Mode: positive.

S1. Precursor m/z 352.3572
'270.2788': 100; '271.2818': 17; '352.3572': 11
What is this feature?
Likely formula C23H45NO ([M+H]+, ion C23H46NO+). Retention 9.4 min.
Possible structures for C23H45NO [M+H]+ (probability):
  N-cyclohexylheptadecanamide, CCCCCCCCCCCCCCCCC(=O)NC1CCCCC1 0.25
  CCCCCCCCCCCCCCCC(=O)N(C)C1CCCCC1 (in silico) 0.04
  other 0.71
Fragment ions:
  270.2788 C17H36NO+ loss of C6H10
  352.3572 precursor

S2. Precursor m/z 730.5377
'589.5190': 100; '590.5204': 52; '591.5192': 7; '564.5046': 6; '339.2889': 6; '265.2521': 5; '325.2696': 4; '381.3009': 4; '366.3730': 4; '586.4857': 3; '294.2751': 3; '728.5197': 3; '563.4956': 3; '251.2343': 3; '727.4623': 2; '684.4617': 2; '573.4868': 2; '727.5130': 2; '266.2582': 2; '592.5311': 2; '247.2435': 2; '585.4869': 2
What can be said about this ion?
phosphatidylethanolamine; PE 35:2; C40H76NO8P; [M+H]+. Retention 9.7 min.
Fragment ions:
  265.2521 C18H33O+
  339.2889 C21H39O3+
  381.3009 C23H41O4+
  589.5190 C38H69O4+

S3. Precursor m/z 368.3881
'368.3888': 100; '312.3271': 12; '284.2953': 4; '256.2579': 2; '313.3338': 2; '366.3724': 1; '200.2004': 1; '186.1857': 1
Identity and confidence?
Likely formula C24H49NO ([M+H]+, ion C24H50NO+). Class: Fatty Acyls. Retention 10.2 min.
Fragment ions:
  186.1857 C11H24NO+
  200.2004 C12H26NO+
  284.2953 C18H38NO+ loss of C6H12
  312.3271 C20H42NO+ loss of C4H8
  368.3888 precursor

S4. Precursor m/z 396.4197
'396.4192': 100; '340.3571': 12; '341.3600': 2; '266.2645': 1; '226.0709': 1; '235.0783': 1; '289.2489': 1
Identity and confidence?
The ion is C26H54NO+. Retention 10.8 min.
Possible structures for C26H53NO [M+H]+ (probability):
  N-butyldocosanamide, CCCCCCCCCCCCCCCCCCCCCC(=O)NCCCC 0.18
  N-(2-methylpropyl)docosanamide, CCCCCCCCCCCCCCCCCCCCCC(=O)NCC(C)C 0.16
  N-tert-butyldocosanamide, CCCCCCCCCCCCCCCCCCCCCC(=O)NC(C)(C)C 0.10
  N-tert-butyl-6,6,8,8-tetramethyloctadecanamide, CCCCCCCCCCC(C)(C)CC(C)(C)CCCCC(=O)NC(C)(C)C 0.04
  other 0.52
Fragment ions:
  340.3571 C22H46NO+ loss of C4H8
  396.4192 precursor

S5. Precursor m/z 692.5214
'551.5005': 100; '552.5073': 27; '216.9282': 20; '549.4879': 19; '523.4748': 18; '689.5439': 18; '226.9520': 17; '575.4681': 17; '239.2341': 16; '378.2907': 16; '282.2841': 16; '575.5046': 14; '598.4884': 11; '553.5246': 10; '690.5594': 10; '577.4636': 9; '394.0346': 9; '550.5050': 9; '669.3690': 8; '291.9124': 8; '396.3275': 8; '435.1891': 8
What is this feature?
PE 32:0, C37H74NO8P, [M+H]+; phosphatidylethanolamine by its class-specific fragments. Retention 12.1 min.
Fragment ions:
  523.4748 C36H61NO+•
  549.4879 C35H65O4+
  551.5005 C35H67O4+
  575.4681 C36H63O5+

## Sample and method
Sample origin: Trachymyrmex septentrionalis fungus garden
Mass spectrometer: maXis
Material: fungus garden
Extract: dichloromethane/methanol
Method: C18 reversed phase, ESI, maXis Q-TOF
Title: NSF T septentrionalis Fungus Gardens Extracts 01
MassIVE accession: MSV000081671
